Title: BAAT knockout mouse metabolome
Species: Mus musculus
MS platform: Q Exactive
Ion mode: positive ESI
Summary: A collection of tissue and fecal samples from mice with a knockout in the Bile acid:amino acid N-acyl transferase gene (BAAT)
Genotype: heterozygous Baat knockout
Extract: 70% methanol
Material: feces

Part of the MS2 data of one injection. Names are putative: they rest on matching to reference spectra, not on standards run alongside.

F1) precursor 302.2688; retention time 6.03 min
56.9404 1
57.0700 11 C4H9+
70.0651 10 C4H8N+
71.0854 5 C5H11+
73.0284 33 C3H5O2+
85.1013 1
88.0756 18 C4H10NO+
91.0603 2
102.0917 6 C5H12NO+
116.0708 2 C5H10NO2+ (loss of C12H26O)
128.0436 1
134.0810 1 C5H12NO3+ (loss of C12H24)
138.8876 1
212.2366 2 C14H30N+ (loss of C3H6O3)
230.2478 12 C14H32NO+ (loss of C3H4O2)
232.9570 1
256.2633 21 C16H34NO+ (loss of CH2O2)
284.2592 2 C17H34NO2+ (loss of H2O)
302.2687 100 C17H36NO3+ precursor
ID: Likely formula C17H35NO3 ([M+H]+, ion C17H36NO3+). (p = 0.76)

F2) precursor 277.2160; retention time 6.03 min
55.0180 6 C3H3O+
55.0544 10 C4H7+
67.0542 23 C5H7+
79.0541 22 C6H7+ (loss of C12H22O2)
81.0698 57 C6H9+ (loss of C12H20O2)
93.0698 28 C7H9+ (loss of C11H20O2)
95.0855 16 C7H11+ (loss of C11H18O2)
105.0696 9 C8H9+ (loss of C10H20O2)
107.0857 18 C8H11+ (loss of C10H18O2)
109.0648 12 C7H9O+ (loss of C11H20O)
109.1011 5 C8H13+ (loss of C10H16O2)
111.0441 11 C6H7O2+ (loss of C12H22)
117.0695 6 C9H9+ (loss of C9H20O2)
119.0851 7 C9H11+ (loss of C9H18O2)
121.1012 28 C9H13+ (loss of C9H16O2)
125.0594 6 C7H9O2+ (loss of C11H20)
131.0855 6 C10H11+ (loss of C8H18O2)
133.1005 5 C10H13+ (loss of C8H16O2)
135.1162 18 C10H15+ (loss of C8H14O2)
137.0598 100 C8H9O2+ (loss of C10H20)
147.1166 8 C11H15+ (loss of C7H14O2)
149.1324 6 C11H17+ (loss of C7H12O2)
157.0500 4
159.1165 6 C12H15+ (loss of C6H14O2)
161.0957 6 C11H13O+ (loss of C7H16O)
163.1126 5 C11H15O+ (loss of C7H14O)
231.1735 9 C16H23O+ (loss of C2H6O)
277.2159 59 C18H29O2+ precursor
ID: Ion formula C18H29O2+; adduct and structure open. (p = 1.00)

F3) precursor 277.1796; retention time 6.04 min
54.9370 3
55.0181 9 C3H3O+
55.0545 9 C4H7+
67.0543 18 C5H7+
69.0700 8 C5H9+
79.0542 17 C6H7+ (loss of C11H18O3)
81.0699 44 C6H9+ (loss of C11H16O3)
93.0698 20 C7H9+ (loss of C10H16O3)
95.0854 14 C7H11+ (loss of C10H14O3)
105.0699 5 C8H9+ (loss of C9H16O3)
107.0854 14 C8H11+ (loss of C9H14O3)
109.0645 10 C7H9O+ (loss of C10H16O2)
109.1012 7 C8H13+ (loss of C9H12O3)
111.0438 8 C6H7O2+ (loss of C11H18O)
119.0855 5 C9H11+ (loss of C8H14O3)
121.1011 20 C9H13+ (loss of C8H12O3)
133.1015 7 C10H13+ (loss of C7H12O3)
135.0810 5 C9H11O+ (loss of C8H14O2)
135.1165 15 C10H15+ (loss of C7H10O3)
137.0597 100 C8H9O2+ (loss of C9H16O)
147.1165 6 C11H15+ (loss of C6H10O3)
149.1324 5 C11H17+ (loss of C6H8O3)
161.0961 4 C11H13O+ (loss of C6H12O2)
203.1786 4 C15H23+ (loss of C2H2O3)
231.1744 9 C16H23O+ (loss of CH2O2)
277.1802 11 C17H25O3+ precursor
ID: Ion formula C17H25O3+; adduct and structure open. (p = 1.00)

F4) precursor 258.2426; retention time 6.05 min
55.0546 1
57.0701 12 C4H9+
58.0653 4 C3H8N+
58.8956 1
58.9059 1
64.0779 1
71.0855 6 C5H11+ (loss of C10H21NO2)
73.0284 45 C3H5O2+ (loss of C12H27N)
85.1011 2
89.9190 1
212.2371 30 C14H30N+ (loss of CH2O2)
258.2426 100 C15H32NO2+ precursor
ID: Likely formula C15H31NO2 ([M+H]+, ion C15H32NO2+). Likely class: Carboxylic acids and derivatives. (p = 0.85)

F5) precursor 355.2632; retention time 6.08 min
55.0544 6 C4H7+
67.0542 6 C5H7+
79.0540 6 C6H7+
81.0698 12 C6H9+
93.0697 11 C7H9+
95.0854 17 C7H11+
105.0696 15 C8H9+
107.0855 10 C8H11+
109.1011 8 C8H13+
119.0854 12 C9H11+
121.1008 8 C9H13+
131.0854 7 C10H11+
133.1012 13 C10H13+
135.1169 4 C10H15+
143.0855 6 C11H11+
145.1013 12 C11H13+
147.1168 9 C11H15+
157.1010 7 C12H13+ (loss of C12H22O2)
159.1168 8 C12H15+ (loss of C12H20O2)
161.1327 8 C12H17+ (loss of C12H18O2)
173.1321 5 C13H17+ (loss of C11H18O2)
185.1327 6 C14H17+ (loss of C10H18O2)
199.1480 7 C15H19+ (loss of C9H16O2)
213.1631 7 C16H21+ (loss of C8H14O2)
228.0474 4
239.1800 8 C18H23+ (loss of C6H12O2)
245.1537 5 C16H21O2+ (loss of C8H14)
355.2625 100 C24H35O2+ precursor
ID: Ion formula C24H35O2+; adduct and structure open. Possibly formed in the source. (p = 1.00)

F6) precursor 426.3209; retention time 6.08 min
81.0698 8 C6H9+
93.0696 6 C7H9+
95.0854 8 C7H11+
101.0594 4 C5H9O2+ (*C(C)CCC(=O)O)
105.0697 10 C8H9+
107.0852 8 C8H11+
109.1012 5 C8H13+
119.0855 11 C9H11+
121.1011 5 C9H13+
131.0852 5 C10H11+
133.1010 9 C10H13+
145.1011 10 C11H13+
147.1169 7 C11H15+
157.1008 5 C12H13+
159.1166 10 C12H15+
161.1324 5 C12H17+
171.1163 4 C13H15+
173.1323 3 C13H17+
185.1327 4 C14H17+
199.1476 6 C15H19+
213.1638 9 C16H21+
227.1788 5 C17H23+ (loss of C7H21NO5)
239.1786 5
245.1532 5
319.2404 4
337.2520 6 C24H33O+ (loss of H11NO4)
355.2624 100 C24H35O2+ (loss of H9NO3)
373.2731 55 C24H37O3+ (loss of 2 H2O + NH3)
ID: Level 2: cholic acid | C24H40O5 | [M+NH4]+ | CC(CCC(=O)O)C1CCC2C3C(O)CC4CC(O)CCC4(C)C3CC(O)C12C Isomers are not excluded.

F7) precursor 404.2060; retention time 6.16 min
55.0544 1
57.0336 3
61.0286 2
69.0335 17 C4H5O+
71.0491 1
79.0541 2
81.0334 2
83.0490 5 C5H7O+
85.0283 4
87.0441 1
91.0601 1
91.0651 1
93.0698 20 C7H9+
95.0491 2
99.0442 2
103.0540 2
105.0698 100 C8H9+
111.0441 4
119.0492 3
121.0647 41 C8H9O+
129.0545 4 C6H9O3+
147.0649 6 C6H11O4+
267.1223 3
387.1803 3
ID: Likely formula C22H26O6 ([M+NH4]+, ion C22H30NO6+). (p = 0.97).
Candidates for C22H26O6 [M+NH4]+, with the chance of each: Cc1ccc(C2OC3COC(c4ccc(C)cc4)OC3C(C(O)CO)O2)cc1, p=47%; Cc1ccc(C2OCC(C(O)C(O)C3COC(c4ccc(C)cc4)O3)O2)cc1, p=9%; Cc1ccccc1C1OC2COC(c3ccccc3C)OC2C(C(O)CO)O1, p=4%; Cc1ccc(C2OCC(C3OC(c4ccc(C)cc4)OC3C(O)CO)O2)cc1, p=3%; other, p=37%

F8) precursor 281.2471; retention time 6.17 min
55.0544 63 C4H7+
57.0701 22 C4H9+
67.0542 36 C5H7+
69.0699 100 C5H9+
79.0540 17 C6H7+
81.0698 62 C6H9+
83.0491 9 C5H7O+ (loss of C13H26O)
83.0854 76 C6H11+ (loss of C12H22O2)
91.0629 11
93.0697 32 C7H9+ (loss of C11H24O2)
95.0855 56 C7H11+ (loss of C11H22O2)
97.1010 59 C7H13+ (loss of C11H20O2)
105.0699 17 C8H9+ (loss of C10H24O2)
107.0854 19 C8H11+ (loss of C10H22O2)
109.1010 24 C8H13+ (loss of C10H20O2)
111.1167 21 C8H15+ (loss of C10H18O2)
119.0491 88
119.0853 14 C9H11+ (loss of C9H22O2)
121.1012 27 C9H13+ (loss of C9H20O2)
123.1164 14 C9H15+ (loss of C9H18O2)
133.1012 21 C10H13+ (loss of C8H20O2)
137.0960 9 C9H13O+ (loss of C9H20O)
147.1161 12 C11H15+ (loss of C7H18O2)
149.1323 9 C11H17+ (loss of C7H16O2)
161.1325 14
245.2274 30
263.2364 18 C18H31O+ (loss of H2O)
281.2477 23 C18H33O2+ precursor
ID: Ion formula C18H33O2+; adduct and structure open. (p = 1.00)

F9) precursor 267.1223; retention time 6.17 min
53.0387 2
55.0180 3
55.0544 7 C4H7+
57.0337 31 C3H5O+
61.0285 16 C2H5O2+
65.9994 2
69.0335 73 C4H5O+ (loss of C10H14O4)
71.0489 4 C4H7O+ (loss of C10H12O4)
73.0282 6 C3H5O2+ (loss of C11H14O3)
81.0333 7 C5H5O+ (loss of C9H14O4)
81.0696 4
83.0491 19 C5H7O+ (loss of C9H12O4)
85.0283 20 C4H5O2+ (loss of C10H14O3)
87.0440 5 C4H7O2+ (loss of C10H12O3)
91.0388 10 C3H7O3+ (loss of C11H12O2)
93.0698 64 C7H9+ (loss of C7H10O5)
95.0493 4 C6H7O+ (loss of C8H12O4)
98.9842 15
99.0440 5 C5H7O2+ (loss of C9H12O3)
105.0698 11 C8H9+ (loss of C6H10O5)
111.0438 12 C6H7O2+ (loss of C8H12O3)
121.0647 100 C8H9O+ (loss of C6H10O4)
129.0542 15 C6H9O3+ (loss of C8H10O2)
147.0649 11 C6H11O4+ (loss of C8H8O)
ID: Ion formula C14H19O5+; adduct and structure open. (p = 1.00).
Candidates for C14H20O6 [M+H-H2O]+, with the chance of each: Cc1ccc(C2OC(CO)C(O)C(C(O)CO)O2)cc1, p=6%; Cc1ccc(C2OCC(O)C(C(O)C(O)CO)O2)cc1, p=6%; other, p=88%

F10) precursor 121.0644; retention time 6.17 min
79.0539 4
79.8790 2
93.0698 100 C7H9+ (loss of CO)
95.0492 19 C6H7O+ (loss of C2H2)
103.0542 7 C8H7+ (loss of H2O)
104.0580 2
105.0445 7
121.0647 35 C8H9O+ precursor
ID: Ion formula C8H9O+; adduct and structure open. (p = 1.00)

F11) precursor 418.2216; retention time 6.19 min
65.0338 2
69.0335 9 C4H5O+
83.0488 4 C5H7O+
85.0281 4 C4H5O2+
93.0696 19 C7H9+
105.0698 100 C8H9+
119.0490 4
121.0646 40 C8H9O+
129.0541 4
147.0646 4 C5H8N4Na+
155.0671 3
267.1222 6 C13H16N4NaO+ (loss of C9H13NO)
387.1791 8 C21H24N4NaO2+ (loss of CH5N)
ID: Level 4: C22H29N5O2 | [M+Na]+.

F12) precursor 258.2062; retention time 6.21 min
55.0544 14 C4H7+
57.0701 8 C4H9+
67.0542 9 C5H7+ (loss of C9H21NO3)
69.0698 15 C5H9+ (loss of C9H19NO3)
71.0855 5 C5H11+ (loss of C9H17NO3)
73.0283 5 C3H5O2+ (loss of C11H23NO)
79.0543 5 C6H7+ (loss of C8H21NO3)
81.0698 19 C6H9+ (loss of C8H19NO3)
83.0854 21 C6H11+ (loss of C8H17NO3)
93.0699 10 C7H9+ (loss of C7H19NO3)
95.0856 17 C7H11+ (loss of C7H17NO3)
97.0648 6 C6H9O+ (loss of C8H19NO2)
97.1011 11 C7H13+ (loss of C7H15NO3)
100.0757 4 C5H10NO+ (loss of C9H18O2)
107.0855 15 C8H11+ (loss of C6H17NO3)
109.1009 4
111.0804 6 C7H11O+ (loss of C7H17NO2)
121.1011 13 C9H13+ (loss of C5H15NO3)
123.1166 5 C9H15+ (loss of C5H13NO3)
124.1117 3
129.9085 3
163.1484 21 C12H19+ (loss of C2H9NO3)
173.1325 6 C13H17+ (loss of CH11NO3)
180.1738 18 C12H22N+ (loss of C2H6O3)
181.1586 8 C12H21O+ (loss of C2H7NO2)
198.1851 3
212.2370 6
226.1799 100 C13H24NO2+ (loss of CH4O)
ID: Likely formula C14H27NO3 ([M+H]+, ion C14H28NO3+). (p = 0.99)

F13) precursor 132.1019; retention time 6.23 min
67.0543 1
69.0698 5 C5H9+ (loss of CH5NO2)
86.0963 100 C5H12N+ (loss of CH2O2)
88.0041 15
89.0018 7
91.0538 1
97.0095 21
98.0074 11
107.0126 2
115.9636 7
116.9719 2
117.9596 2
118.9680 1
132.1018 2 C6H14NO2+ precursor
ID: Likely formula C6H13NO2 ([M+H]+, ion C6H14NO2+). Likely class: Carboxylic acids and derivatives. (p = 1.00).
Candidates for C6H13NO2 [M+H]+, with the chance of each: Leucine, CC(C)CC(N)C(=O)O, p=13%; Isoleucine, CCC(C)C(N)C(=O)O, p=6%; Norleucine, CCCCC(N)C(=O)O, p=4%; other, p=77%

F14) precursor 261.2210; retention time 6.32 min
55.0544 9 C4H7+
67.0543 33 C5H7+ (loss of C13H22O)
69.0698 8 C5H9+ (loss of C13H20O)
71.0490 4 C4H7O+ (loss of C14H22)
79.0542 30 C6H7+ (loss of C12H22O)
81.0699 32 C6H9+ (loss of C12H20O)
83.0855 5 C6H11+ (loss of C12H18O)
93.0698 41 C7H9+ (loss of C11H20O)
95.0488 5 C6H7O+ (loss of C12H22)
95.0854 23 C7H11+ (loss of C11H18O)
105.0699 18 C8H9+ (loss of C10H20O)
107.0856 22 C8H11+ (loss of C10H18O)
109.1011 10 C8H13+ (loss of C10H16O)
119.0855 15 C9H11+ (loss of C9H18O)
121.1012 29 C9H13+ (loss of C9H16O)
131.0855 11 C10H11+ (loss of C8H18O)
133.1012 14 C10H13+ (loss of C8H16O)
135.1166 27 C10H15+ (loss of C8H14O)
145.1010 10 C11H13+ (loss of C7H16O)
147.1168 12 C11H15+ (loss of C7H14O)
149.1324 8 C11H17+ (loss of C7H12O)
159.1166 8 C12H15+ (loss of C6H14O)
161.1324 16 C12H17+ (loss of C6H12O)
173.1315 4 C13H17+ (loss of C5H12O)
175.1483 4 C13H19+ (loss of C5H10O)
187.1486 5 C14H19+ (loss of C4H10O)
243.2109 24 C18H27+ (loss of H2O)
261.2209 100 C18H29O+ precursor
ID: Ion formula C18H29O+; adduct and structure open. (p = 1.00)

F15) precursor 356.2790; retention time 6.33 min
55.0544 8 C4H7+
60.0445 29 C2H6NO+
67.0543 24 C5H7+
69.0699 6 C5H9+
71.0491 4 C4H7O+
79.0542 8 C6H7+
81.0698 32 C6H9+
83.0854 6 C6H11+
91.0540 4 C7H7+
93.0697 7 C7H9+
95.0855 25 C7H11+
97.0645 3 C6H9O+
97.1016 2 C7H13+
107.0857 5 C8H11+
109.1012 11 C8H13+
119.0855 4 C9H11+
121.1014 5 C9H13+
123.1165 5 C9H15+
135.1170 4 C10H15+
137.0963 3 C9H13O+
147.1166 2 C11H15+
154.1228 4 C9H16NO+
158.1538 6 C9H20NO+ (loss of C11H18O3)
161.1320 2 C12H17+ (loss of C8H21NO4)
172.1332 3 C9H18NO2+ (loss of C11H20O2)
296.2576 9 C18H34NO2+ (loss of C2H4O2)
314.2699 12
356.2791 100 C20H38NO4+ precursor
ID: Ion formula C20H38NO4+; adduct and structure open. (p = 1.00)

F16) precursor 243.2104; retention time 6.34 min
67.0542 18 C5H7+ (loss of C13H20)
69.0698 8 C5H9+ (loss of C13H18)
79.0542 13 C6H7+ (loss of C12H20)
81.0697 12 C6H9+ (loss of C12H18)
91.0542 10 C7H7+ (loss of C11H20)
91.0657 5
91.9967 6
93.0697 16 C7H9+ (loss of C11H18)
95.0856 11 C7H11+ (loss of C11H16)
105.0698 19 C8H9+ (loss of C10H18)
107.0861 6 C8H11+ (loss of C10H16)
109.1012 7 C8H13+ (loss of C10H14)
117.0699 4 C9H9+ (loss of C9H18)
119.0854 16 C9H11+ (loss of C9H16)
121.1011 20 C9H13+ (loss of C9H14)
131.0853 18 C10H11+ (loss of C8H16)
133.1014 11 C10H13+ (loss of C8H14)
145.1012 13 C11H13+ (loss of C7H14)
147.1168 13 C11H15+ (loss of C7H12)
159.1163 9 C12H15+ (loss of C6H12)
161.1323 30 C12H17+ (loss of C6H10)
173.1322 6 C13H17+ (loss of C5H10)
189.2043 6
226.0809 9
243.2108 100 C18H27+ precursor
ID: Ion formula C18H27+; adduct and structure open. Another ion of the same compound would help confirm this. (p = 0.97)

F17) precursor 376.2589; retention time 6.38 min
57.0701 36 C4H9+
97.0486 1
102.0914 1
124.0862 1
125.0710 4 C6H9N2O+
126.0553 3 C6H8NO2+
141.1030 1
150.0553 1
191.1191 1
208.1441 2 C11H18N3O+ (loss of C10H16O2)
209.1285 9 C11H17N2O2+ (loss of C10H17NO)
210.1119 1
218.1287 4 C12H16N3O+ (loss of C9H18O2)
219.1124 2 C12H15N2O2+ (loss of C9H19NO)
260.1522 1
275.1751 5 C16H23N2O2+ (loss of C5H11NO)
292.2018 8 C16H26N3O2+ (loss of C5H8O)
293.1857 6 C16H25N2O3+ (loss of C5H9N)
302.1860 15 C17H24N3O2+ (loss of C4H10O)
358.2477 1
376.2590 100 C21H34N3O3+ precursor
ID: Ion formula C21H34N3O3+; adduct and structure open. (p = 0.97)

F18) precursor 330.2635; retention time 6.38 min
55.0544 32 C4H7+
67.0543 31 C5H7+
71.0855 97 C5H11+
73.0283 13 C3H5O2+
79.0542 25 C6H7+
81.0699 39 C6H9+
83.0854 30 C6H11+
93.0699 24 C7H9+
95.0855 26 C7H11+
97.1012 40 C7H13+
98.9841 15
99.0804 88 C6H11O+
105.0699 11 C8H9+
107.0855 14 C8H11+
119.0854 12 C9H11+
121.1013 10 C9H13+
125.0958 30 C8H13O+
133.1008 13 C10H13+ (loss of C8H23NO4)
151.1116 51 C10H15O+ (loss of C8H21NO3)
161.1325 36 C12H17+ (loss of C6H19NO4)
163.1119 18 C11H15O+ (loss of C7H21NO3)
179.1427 37 C12H19O+ (loss of C6H17NO3)
189.1119 50 C9H17O4+ (loss of C9H19N)
259.2067 12
277.2161 100 C18H29O2+ (loss of 2 H2O + NH3)
284.8832 12
295.2255 27 C18H31O3+ (loss of H2O + NH3)
330.2647 17 C18H36NO4+ precursor
ID: Likely formula C18H32O4 ([M+NH4]+, ion C18H36NO4+). (p = 0.98)

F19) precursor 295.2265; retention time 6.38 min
55.0544 22 C4H7+
67.0543 53 C5H7+
69.0699 18 C5H9+
71.0855 100 C5H11+
79.0543 32 C6H7+
81.0698 42 C6H9+
83.0491 14 C5H7O+
83.0854 18 C6H11+
93.0698 43 C7H9+
95.0491 17 C6H7O+
95.0856 36 C7H11+
97.0648 14 C6H9O+ (loss of C12H22O2)
97.1012 18 C7H13+ (loss of C11H18O3)
99.0803 59 C6H11O+ (loss of C12H20O2)
105.0696 19 C8H9+ (loss of C10H22O3)
107.0853 28 C8H11+ (loss of C10H20O3)
109.1012 17 C8H13+ (loss of C10H18O3)
119.0856 16 C9H11+ (loss of C9H20O3)
121.1012 14 C9H13+ (loss of C9H18O3)
133.1013 17 C10H13+ (loss of C8H18O3)
145.1009 13 C11H13+ (loss of C7H18O3)
147.1170 14 C11H15+ (loss of C7H16O3)
151.1117 56 C10H15O+ (loss of C8H16O2)
161.1323 24 C12H17+ (loss of C6H14O3)
163.1118 18 C11H15O+ (loss of C7H16O2)
179.1428 24 C12H19O+ (loss of C6H12O2)
277.2158 63 C18H29O2+ (loss of H2O)
295.2253 14 C18H31O3+ precursor
ID: Ion formula C18H31O3+; adduct and structure open. (p = 1.00)

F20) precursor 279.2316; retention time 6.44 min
55.0545 23 C4H7+
67.0542 88 C5H7+
69.0699 19 C5H9+
79.0541 23 C6H7+
81.0698 100 C6H9+ (loss of C12H22O2)
83.0854 15 C6H11+ (loss of C12H20O2)
91.0631 8
93.0699 24 C7H9+ (loss of C11H22O2)
95.0854 87 C7H11+ (loss of C11H20O2)
97.0648 8 C6H9O+ (loss of C12H22O)
105.0698 11 C8H9+ (loss of C10H22O2)
107.0853 12 C8H11+ (loss of C10H20O2)
109.1011 36 C8H13+ (loss of C10H18O2)
111.0803 6 C7H11O+ (loss of C11H20O)
119.0855 9 C9H11+ (loss of C9H20O2)
121.1011 22 C9H13+ (loss of C9H18O2)
123.1169 19 C9H15+ (loss of C9H16O2)
133.1012 10 C10H13+ (loss of C8H18O2)
135.1169 11 C10H15+ (loss of C8H16O2)
147.1167 11 C11H15+ (loss of C7H16O2)
149.0233 11
149.1326 7 C11H17+ (loss of C7H14O2)
161.1324 8 C12H17+ (loss of C6H14O2)
173.1330 6
219.0569 12
243.2116 6
261.2210 21 C18H29O+ (loss of H2O)
279.2315 73 C18H31O2+ precursor
ID: Ion formula C18H31O2+; adduct and structure open. (p = 1.00)

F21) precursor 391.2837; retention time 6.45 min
67.0542 15
79.0542 9 C6H7+
81.0697 17 C6H9+
93.0698 19 C7H9+
95.0855 19 C7H11+
105.0698 21 C8H9+
107.0854 23 C8H11+
109.1011 16 C8H13+
119.0855 20 C9H11+
121.1012 14 C9H13+
131.0856 10 C10H11+
133.1011 17 C10H13+
145.1011 79 C11H13+
147.1166 17 C11H15+
149.1324 23 C11H17+
157.1010 13 C12H13+
159.1167 19 C12H15+
161.1325 10 C12H17+
171.1170 8 C13H15+
173.1324 8 C13H17+
199.1480 19 C15H19+ (loss of C9H20O4)
201.1640 15 C15H21+ (loss of C9H18O4)
213.1637 14 C16H21+ (loss of C8H18O4)
215.1794 12 C16H23+ (loss of C8H16O4)
309.2574 100 C23H33+ (loss of CH6O4)
337.2524 24 C24H33O+ (loss of 3 H2O)
355.2625 81 C24H35O2+ (loss of 2 H2O)
373.2731 46 C24H37O3+ (loss of H2O)
ID: 12-Ketolithocholic acid, C24H38O4, [M+H]+, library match (level 2). SMILES CC(CCC(=O)O)C1CCC2C3CCC4CC(O)CCC4(C)C3CC(=O)C12C

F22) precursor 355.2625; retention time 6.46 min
67.0542 12 C5H7+
81.0698 14 C6H9+
83.0854 7 C6H11+
93.0699 10 C7H9+
95.0854 14 C7H11+
105.0698 10 C8H9+
107.0854 14 C8H11+
109.1010 12 C8H13+
119.0854 9 C9H11+
121.1009 8 C9H13+
131.0855 7 C10H11+
133.1011 8 C10H13+
135.1170 5 C10H15+
145.1011 84 C11H13+
147.1166 10 C11H15+
149.1324 27 C11H17+
157.1012 6 C12H13+ (loss of C12H22O2)
159.1168 11 C12H15+ (loss of C12H20O2)
161.1322 6 C12H17+ (loss of C12H18O2)
199.1481 17 C15H19+ (loss of C9H16O2)
201.1640 6 C15H21+ (loss of C9H14O2)
213.1635 12 C16H21+ (loss of C8H14O2)
215.1800 6 C16H23+ (loss of C8H12O2)
227.1792 6 C17H23+ (loss of C7H12O2)
245.1523 6
309.2573 89 C23H33+ (loss of CH2O2)
337.2517 12 C24H33O+ (loss of H2O)
355.2624 100 C24H35O2+ precursor
ID: Ion formula C24H35O2+; adduct and structure open. Possibly formed in the source. (p = 1.00)
